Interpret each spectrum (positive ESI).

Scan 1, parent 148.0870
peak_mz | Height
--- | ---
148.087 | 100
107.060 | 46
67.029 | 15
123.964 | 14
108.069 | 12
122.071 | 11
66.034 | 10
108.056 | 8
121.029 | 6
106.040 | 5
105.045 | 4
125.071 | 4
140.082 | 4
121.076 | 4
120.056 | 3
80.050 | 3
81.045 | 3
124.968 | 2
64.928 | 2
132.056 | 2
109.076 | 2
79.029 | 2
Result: The ion is C8H10N3+. (p = 0.93). RT = 643 s.
Fragment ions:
- 148.087 precursor
- 132.056 C7H6N3+ (loss of CH4)
- 122.071 C6H8N3+ (loss of C2H2)
- 121.076 C7H9N2+ (loss of HCN)
- 120.056 C6H6N3+ (loss of C2H4)
- 108.069 C6H8N2+•
- 108.056 C5H6N3+ (loss of C3H4)
- 107.060 C6H7N2+ (loss of C2H3N)
- 106.040 C5H4N3+ (loss of C3H6)
- 105.045 C6H5N2+ (loss of C2H5N)
- 81.045 C4H5N2+ (loss of C4H5N)
- 80.050 C5H6N+ (loss of C3H4N2)
- 67.029 C3H3N2+ (loss of C5H7N)
- 66.034 C4H4N+ (loss of C4H6N2)

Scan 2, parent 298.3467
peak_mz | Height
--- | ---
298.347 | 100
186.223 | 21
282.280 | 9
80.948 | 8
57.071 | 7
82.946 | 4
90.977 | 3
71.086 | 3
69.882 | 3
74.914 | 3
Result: The ion is C20H44N+. (p = 0.96). RT = 349 s.
Fragment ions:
- 298.347 precursor
- 186.223 C12H28N+
- 71.086 C5H11+
- 57.071 C4H9+

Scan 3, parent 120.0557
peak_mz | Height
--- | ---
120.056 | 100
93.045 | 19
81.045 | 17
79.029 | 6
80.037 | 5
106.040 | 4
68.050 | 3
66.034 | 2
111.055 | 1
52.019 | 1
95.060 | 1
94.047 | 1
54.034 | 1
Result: The ion is C6H6N3+. (p = 1.00). RT = 236 s.
Fragment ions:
- 120.056 precursor
- 106.040 C5H4N3+ (loss of CH2)
- 93.045 C5H5N2+ (loss of HCN)
- 81.045 C4H5N2+ (loss of C2HN)
- 80.037 C4H4N2+•
- 79.029 C4H3N2+ (loss of C2H3N)
- 66.034 C4H4N+ (loss of C2H2N2)

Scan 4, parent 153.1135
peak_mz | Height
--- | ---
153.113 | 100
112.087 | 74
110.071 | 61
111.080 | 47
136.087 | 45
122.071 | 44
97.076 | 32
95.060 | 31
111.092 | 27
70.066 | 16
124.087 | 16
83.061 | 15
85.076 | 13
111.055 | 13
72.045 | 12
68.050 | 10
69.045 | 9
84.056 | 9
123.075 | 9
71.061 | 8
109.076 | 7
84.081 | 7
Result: The ion is C7H13N4+. (p = 0.98). RT = 239 s.
Fragment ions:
- 153.113 precursor
- 136.087 C7H10N3+ (loss of NH3)
- 124.087 C6H10N3+ (loss of CH3N)
- 122.071 C6H8N3+ (loss of CH5N)
- 112.087 C5H10N3+ (loss of C2H3N)
- 111.092 C6H11N2+ (loss of CH2N2)
- 110.071 C5H8N3+ (loss of C2H5N)
- 109.076 C6H9N2+ (loss of CH4N2)
- 97.076 C5H9N2+ (loss of C2H4N2)
- 95.060 C5H7N2+ (loss of C2H6N2)
- 85.076 C4H9N2+ (loss of C3H4N2)
- 84.081 C5H10N+ (loss of C2H3N3)
- 84.056 C3H6N3+ (loss of C4H7N)
- 83.061 C4H7N2+ (loss of C3H6N2)
- 71.061 C3H7N2+ (loss of C4H6N2)
- 70.066 C4H8N+ (loss of C3H5N3)
- 69.045 C3H5N2+ (loss of C4H8N2)
- 68.050 C4H6N+ (loss of C3H7N3)

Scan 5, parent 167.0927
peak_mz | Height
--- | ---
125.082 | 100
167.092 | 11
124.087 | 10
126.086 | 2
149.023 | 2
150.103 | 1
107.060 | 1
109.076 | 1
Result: Likely formula C7H10N4O ([M+H]+, ion C7H11N4O+). (p = 0.95). RT = 325 s.
Fragment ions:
- 167.092 precursor
- 125.082 C5H9N4+ (loss of C2H2O)
- 124.087 C6H10N3+ (loss of HNCO)
Ranked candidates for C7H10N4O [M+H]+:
- CC(=O)Nc1nc(C)nc(C)n1 (in silico) (0.06)
- CC(=O)Nc1nnc(C)c(C)n1 (in silico) (0.05)
- N-[6-(methylamino)pyrimidin-4-yl]acetamide, CNc1cc(NC(C)=O)ncn1 (0.04)
- not listed (0.85)

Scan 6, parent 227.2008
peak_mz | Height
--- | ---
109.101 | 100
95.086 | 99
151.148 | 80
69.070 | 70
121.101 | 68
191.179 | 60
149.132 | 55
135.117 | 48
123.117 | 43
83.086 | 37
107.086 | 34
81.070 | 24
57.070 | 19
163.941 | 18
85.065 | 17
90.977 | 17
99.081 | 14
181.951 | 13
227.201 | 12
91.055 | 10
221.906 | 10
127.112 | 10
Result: Likely formula C14H26O2 ([M+H]+, ion C14H27O2+). (p = 0.95). RT = 627 s.
Fragment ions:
- 227.201 precursor
- 191.179 C14H23+ (loss of 2 H2O)
- 151.148 C11H19+ (loss of C3H8O2)
- 149.132 C11H17+ (loss of C3H10O2)
- 127.112 C8H15O+
- 123.117 C9H15+
- 121.101 C9H13+
- 109.101 C8H13+
- 107.086 C8H11+
- 99.081 C6H11O+
- 95.086 C7H11+
- 91.055 C7H7+
- 85.065 C5H9O+
- 83.086 C6H11+
- 81.070 C6H9+
- 69.070 C5H9+
- 57.070 C4H9+

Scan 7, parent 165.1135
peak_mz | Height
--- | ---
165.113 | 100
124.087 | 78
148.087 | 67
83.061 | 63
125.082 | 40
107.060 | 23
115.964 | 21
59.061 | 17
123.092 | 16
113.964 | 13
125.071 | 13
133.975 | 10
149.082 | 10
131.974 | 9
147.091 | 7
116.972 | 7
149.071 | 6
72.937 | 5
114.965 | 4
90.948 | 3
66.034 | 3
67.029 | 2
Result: The ion is C8H13N4+. (p = 1.00). RT = 353 s.
Fragment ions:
- 165.113 precursor
- 149.082 C7H9N4+ (loss of CH4)
- 148.087 C8H10N3+ (loss of NH3)
- 125.082 C5H9N4+ (loss of C3H4)
- 124.087 C6H10N3+ (loss of C2H3N)
- 123.092 C7H11N2+ (loss of CH2N2)
- 107.060 C6H7N2+ (loss of C2H6N2)
- 83.061 C4H7N2+ (loss of C4H6N2)
- 59.061 C2H7N2+

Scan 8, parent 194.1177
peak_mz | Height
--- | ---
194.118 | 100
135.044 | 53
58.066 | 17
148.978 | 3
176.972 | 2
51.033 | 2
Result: Likely formula C11H15NO2 ([M+H]+, ion C11H16NO2+). (p = 0.91). RT = 446 s.
Fragment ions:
- 194.118 precursor
- 135.044 C8H7O2+ (loss of C3H9N)
- 58.066 C3H8N+
Ranked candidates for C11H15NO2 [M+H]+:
- 1,3-Benzodioxolylbutanamine, CCC(N)Cc1ccc2c(c1)OCO2 (0.24)
- 3-[[ethyl(methyl)amino]methyl]benzoic acid, CCN(C)Cc1cccc(C(=O)O)c1 (0.05)
- CNC(C)Cc1cccc(C(=O)O)c1 (in silico) (0.03)
- not listed (0.68)

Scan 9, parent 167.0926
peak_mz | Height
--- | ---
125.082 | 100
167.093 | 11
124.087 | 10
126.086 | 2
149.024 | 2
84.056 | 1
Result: Likely formula C7H10N4O ([M+H]+, ion C7H11N4O+). Likely class: Organonitrogen compounds. (p = 0.94). RT = 287 s.
Fragment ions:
- 167.093 precursor
- 125.082 C5H9N4+ (loss of C2H2O)
- 124.087 C6H10N3+ (loss of HNCO)
Ranked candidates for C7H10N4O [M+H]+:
- CC(=O)Nc1nc(C)nc(C)n1 (in silico) (0.06)
- CC(=O)Nc1nnc(C)c(C)n1 (in silico) (0.05)
- N-[6-(methylamino)pyrimidin-4-yl]acetamide, CNc1cc(NC(C)=O)ncn1 (0.04)
- not listed (0.85)

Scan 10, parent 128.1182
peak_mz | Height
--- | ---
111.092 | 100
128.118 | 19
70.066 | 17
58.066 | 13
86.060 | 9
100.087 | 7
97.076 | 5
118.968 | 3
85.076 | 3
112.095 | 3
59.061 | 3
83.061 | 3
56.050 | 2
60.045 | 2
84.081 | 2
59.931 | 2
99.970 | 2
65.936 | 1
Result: The ion is C6H14N3+. (p = 1.00). RT = 274 s.
Fragment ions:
- 128.118 precursor
- 111.092 C6H11N2+ (loss of NH3)
- 100.087 C4H10N3+ (loss of C2H4)
- 97.076 C5H9N2+ (loss of CH5N)
- 70.066 C4H8N+ (loss of C2H6N2)
- 58.066 C3H8N+ (loss of C3H6N2)
Ranked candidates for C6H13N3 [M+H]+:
- (2-methyl-1,4,5,6-tetrahydropyrimidin-6-yl)methanamine, CC1=NCCC(CN)N1 (0.06)
- 3-(3-aminopropylamino)propanenitrile, N#CCCNCCCN (0.06)
- not listed (0.88)

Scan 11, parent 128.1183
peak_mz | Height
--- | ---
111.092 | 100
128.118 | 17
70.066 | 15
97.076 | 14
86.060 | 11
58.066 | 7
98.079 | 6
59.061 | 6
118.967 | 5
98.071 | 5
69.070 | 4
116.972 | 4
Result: The ion is C6H14N3+. (p = 1.00). RT = 235 s.
Fragment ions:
- 128.118 precursor
- 111.092 C6H11N2+ (loss of NH3)
- 98.071 C4H8N3+ (loss of C2H6)
- 97.076 C5H9N2+ (loss of CH5N)
- 70.066 C4H8N+ (loss of C2H6N2)
- 69.070 C5H9+ (loss of CH5N3)
- 59.061 C2H7N2+ (loss of C4H7N)
- 58.066 C3H8N+ (loss of C3H6N2)
Ranked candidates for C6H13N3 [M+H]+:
- (2-methyl-1,4,5,6-tetrahydropyrimidin-6-yl)methanamine, CC1=NCCC(CN)N1 (0.06)
- 3-(3-aminopropylamino)propanenitrile, N#CCCNCCCN (0.06)
- not listed (0.88)

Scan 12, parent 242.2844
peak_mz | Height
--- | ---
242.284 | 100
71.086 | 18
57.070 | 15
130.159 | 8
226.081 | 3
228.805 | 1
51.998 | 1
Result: The ion is C16H36N+. Likely class: Organonitrogen compounds. (p = 1.00). RT = 625 s.
Fragment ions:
- 242.284 precursor
- 130.159 C8H20N+
- 71.086 C5H11+
- 57.070 C4H9+

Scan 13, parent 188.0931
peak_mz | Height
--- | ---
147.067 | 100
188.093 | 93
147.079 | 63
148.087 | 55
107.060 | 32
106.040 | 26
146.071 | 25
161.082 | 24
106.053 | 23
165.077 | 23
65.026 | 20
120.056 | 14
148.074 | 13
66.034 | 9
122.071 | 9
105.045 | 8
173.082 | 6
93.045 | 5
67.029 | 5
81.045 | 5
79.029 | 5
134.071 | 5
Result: The ion is C9H10N5+. (p = 0.98). RT = 229 s.
Fragment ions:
- 188.093 precursor
- 161.082 C8H9N4+ (loss of HCN)
- 148.087 C8H10N3+ (loss of CN2)
- 148.074 C7H8N4+•
- 147.079 C8H9N3+•
- 147.067 C7H7N4+ (loss of C2H3N)
- 146.071 C8H8N3+ (loss of CH2N2)
- 134.071 C7H8N3+ (loss of C2H2N2)
- 122.071 C6H8N3+ (loss of C3H2N2)
- 120.056 C6H6N3+ (loss of C3H4N2)
- 107.060 C6H7N2+ (loss of C3H3N3)
- 106.053 C6H6N2+•
- 106.040 C5H4N3+ (loss of C4H6N2)
- 105.045 C6H5N2+ (loss of C3H5N3)
- 93.045 C5H5N2+ (loss of C4H5N3)
- 81.045 C4H5N2+
- 79.029 C4H3N2+
- 66.034 C4H4N+
- 65.026 C4H3N+•

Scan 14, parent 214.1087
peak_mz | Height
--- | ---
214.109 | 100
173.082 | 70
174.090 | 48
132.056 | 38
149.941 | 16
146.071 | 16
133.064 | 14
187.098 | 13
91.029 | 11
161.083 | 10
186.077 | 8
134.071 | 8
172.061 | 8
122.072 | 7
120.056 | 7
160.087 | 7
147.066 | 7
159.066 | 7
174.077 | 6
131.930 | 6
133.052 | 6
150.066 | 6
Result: The ion is C11H12N5+. (p = 1.00). RT = 227 s.
Fragment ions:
- 214.109 precursor
- 187.098 C10H11N4+ (loss of HCN)
- 186.077 C9H8N5+ (loss of C2H4)
- 174.090 C9H10N4+•
- 174.077 C8H8N5+ (loss of C3H4)
- 173.082 C9H9N4+ (loss of C2H3N)
- 172.061 C8H6N5+ (loss of C3H6)
- 161.083 C8H9N4+ (loss of C3H3N)
- 160.087 C9H10N3+ (loss of C2H2N2)
- 159.066 C8H7N4+ (loss of C3H5N)
- 147.066 C7H7N4+ (loss of C4H5N)
- 146.071 C8H8N3+ (loss of C3H4N2)
- 134.071 C7H8N3+ (loss of C4H4N2)
- 133.064 C7H7N3+•
- 133.052 C6H5N4+ (loss of C5H7N)
- 132.056 C7H6N3+ (loss of C4H6N2)
- 122.072 C6H8N3+ (loss of C5H4N2)
- 120.056 C6H6N3+ (loss of C5H6N2)
- 91.029 C5H3N2+

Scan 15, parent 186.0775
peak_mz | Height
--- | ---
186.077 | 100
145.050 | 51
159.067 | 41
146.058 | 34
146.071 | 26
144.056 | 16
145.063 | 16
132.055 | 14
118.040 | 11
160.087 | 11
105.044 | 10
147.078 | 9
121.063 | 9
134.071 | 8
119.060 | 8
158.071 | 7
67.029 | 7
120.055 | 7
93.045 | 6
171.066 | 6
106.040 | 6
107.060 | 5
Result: The ion is C9H8N5+. (p = 0.96). RT = 306 s.
Fragment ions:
- 186.077 precursor
- 159.067 C8H7N4+ (loss of HCN)
- 146.071 C8H8N3+ (loss of CN2)
- 146.058 C7H6N4+•
- 145.063 C8H7N3+•
- 145.050 C7H5N4+ (loss of C2H3N)
- 144.056 C8H6N3+ (loss of CH2N2)
- 132.055 C7H6N3+ (loss of C2H2N2)
- 120.055 C6H6N3+ (loss of C3H2N2)
- 119.060 C7H7N2+ (loss of C2HN3)
- 118.040 C6H4N3+ (loss of C3H4N2)
- 106.040 C5H4N3+ (loss of C4H4N2)
- 105.044 C6H5N2+ (loss of C3H3N3)
- 93.045 C5H5N2+ (loss of C4H3N3)
- 67.029 C3H3N2+

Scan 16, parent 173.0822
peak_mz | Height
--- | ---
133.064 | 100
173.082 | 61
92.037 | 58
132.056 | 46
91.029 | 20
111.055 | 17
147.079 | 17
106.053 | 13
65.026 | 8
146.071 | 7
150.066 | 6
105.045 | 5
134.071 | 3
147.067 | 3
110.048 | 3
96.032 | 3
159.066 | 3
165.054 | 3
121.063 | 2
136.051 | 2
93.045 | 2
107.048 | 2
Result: The ion is C9H9N4+. May be an in-source fragment. (p = 0.96). RT = 322 s.
Fragment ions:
- 173.082 precursor
- 147.079 C8H9N3+•
- 146.071 C8H8N3+ (loss of HCN)
- 133.064 C7H7N3+•
- 132.056 C7H6N3+ (loss of C2H3N)
- 106.053 C6H6N2+•
- 105.045 C6H5N2+ (loss of C3H4N2)
- 92.037 C5H4N2+•
- 91.029 C5H3N2+ (loss of C4H6N2)

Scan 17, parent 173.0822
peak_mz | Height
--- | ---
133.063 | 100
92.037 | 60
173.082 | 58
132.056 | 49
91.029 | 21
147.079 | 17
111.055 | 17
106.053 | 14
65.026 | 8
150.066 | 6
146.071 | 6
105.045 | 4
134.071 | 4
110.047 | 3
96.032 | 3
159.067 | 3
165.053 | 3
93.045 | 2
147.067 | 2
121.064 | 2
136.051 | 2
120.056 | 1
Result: The ion is C9H9N4+. May be an in-source fragment. (p = 0.95). RT = 288 s.
Fragment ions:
- 173.082 precursor
- 147.079 C8H9N3+•
- 146.071 C8H8N3+ (loss of HCN)
- 133.063 C7H7N3+•
- 132.056 C7H6N3+ (loss of C2H3N)
- 106.053 C6H6N2+•
- 105.045 C6H5N2+ (loss of C3H4N2)
- 92.037 C5H4N2+•
- 91.029 C5H3N2+ (loss of C4H6N2)

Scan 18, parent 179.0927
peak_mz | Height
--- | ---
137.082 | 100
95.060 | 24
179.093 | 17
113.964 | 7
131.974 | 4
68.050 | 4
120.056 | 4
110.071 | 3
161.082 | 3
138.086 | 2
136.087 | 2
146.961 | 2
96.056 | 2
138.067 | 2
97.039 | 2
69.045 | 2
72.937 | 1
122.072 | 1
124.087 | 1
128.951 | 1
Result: The ion is C8H11N4O+. (p = 1.00). RT = 345 s.
Fragment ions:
- 179.093 precursor
- 137.082 C6H9N4+ (loss of C2H2O)
- 95.060 C5H7N2+ (loss of C3H4N2O)
- 68.050 C4H6N+

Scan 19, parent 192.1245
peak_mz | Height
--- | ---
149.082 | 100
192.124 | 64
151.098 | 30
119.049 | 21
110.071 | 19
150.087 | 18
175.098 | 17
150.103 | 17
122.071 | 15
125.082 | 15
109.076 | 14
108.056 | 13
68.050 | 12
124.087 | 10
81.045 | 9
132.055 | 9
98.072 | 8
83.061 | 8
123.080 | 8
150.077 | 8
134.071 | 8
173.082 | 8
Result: The ion is C9H14N5+. (p = 0.98). RT = 225 s.
Fragment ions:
- 192.124 precursor
- 175.098 C9H11N4+ (loss of NH3)
- 151.098 C7H11N4+ (loss of C2H3N)
- 150.103 C8H12N3+ (loss of CH2N2)
- 150.077 C6H8N5+ (loss of C3H6)
- 149.082 C7H9N4+ (loss of C2H5N)
- 134.071 C7H8N3+ (loss of C2H6N2)
- 132.055 C7H6N3+ (loss of C2H8N2)
- 125.082 C5H9N4+ (loss of C4H5N)
- 124.087 C6H10N3+ (loss of C3H4N2)
- 122.071 C6H8N3+ (loss of C3H6N2)
- 110.071 C5H8N3+ (loss of C4H6N2)
- 109.076 C6H9N2+ (loss of C3H5N3)
- 108.056 C5H6N3+ (loss of C4H8N2)
- 98.072 C4H8N3+ (loss of C5H6N2)
- 83.061 C4H7N2+
- 81.045 C4H5N2+
- 68.050 C4H6N+

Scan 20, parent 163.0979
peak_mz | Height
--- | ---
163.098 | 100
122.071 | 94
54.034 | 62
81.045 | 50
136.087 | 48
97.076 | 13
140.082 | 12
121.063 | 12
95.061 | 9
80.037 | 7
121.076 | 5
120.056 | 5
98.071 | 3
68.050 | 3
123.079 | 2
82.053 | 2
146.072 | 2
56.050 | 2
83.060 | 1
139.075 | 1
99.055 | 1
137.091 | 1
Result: The ion is C8H11N4+. (p = 1.00). RT = 240 s.
Fragment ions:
- 163.098 precursor
- 136.087 C7H10N3+ (loss of HCN)
- 122.071 C6H8N3+ (loss of C2H3N)
- 121.076 C7H9N2+ (loss of CH2N2)
- 121.063 C6H7N3+•
- 120.056 C6H6N3+ (loss of C2H5N)
- 97.076 C5H9N2+ (loss of C3H2N2)
- 95.061 C5H7N2+ (loss of C3H4N2)
- 81.045 C4H5N2+ (loss of C4H6N2)
- 54.034 C3H4N+

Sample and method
Mass spectrometer: Q Exactive
Study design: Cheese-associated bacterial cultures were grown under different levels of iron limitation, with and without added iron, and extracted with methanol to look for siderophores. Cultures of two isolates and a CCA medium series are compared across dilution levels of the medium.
Run type: blank
Title: Cheese culture extracts 20190516
Tags: cheese, bacteria, siderophore
Accession: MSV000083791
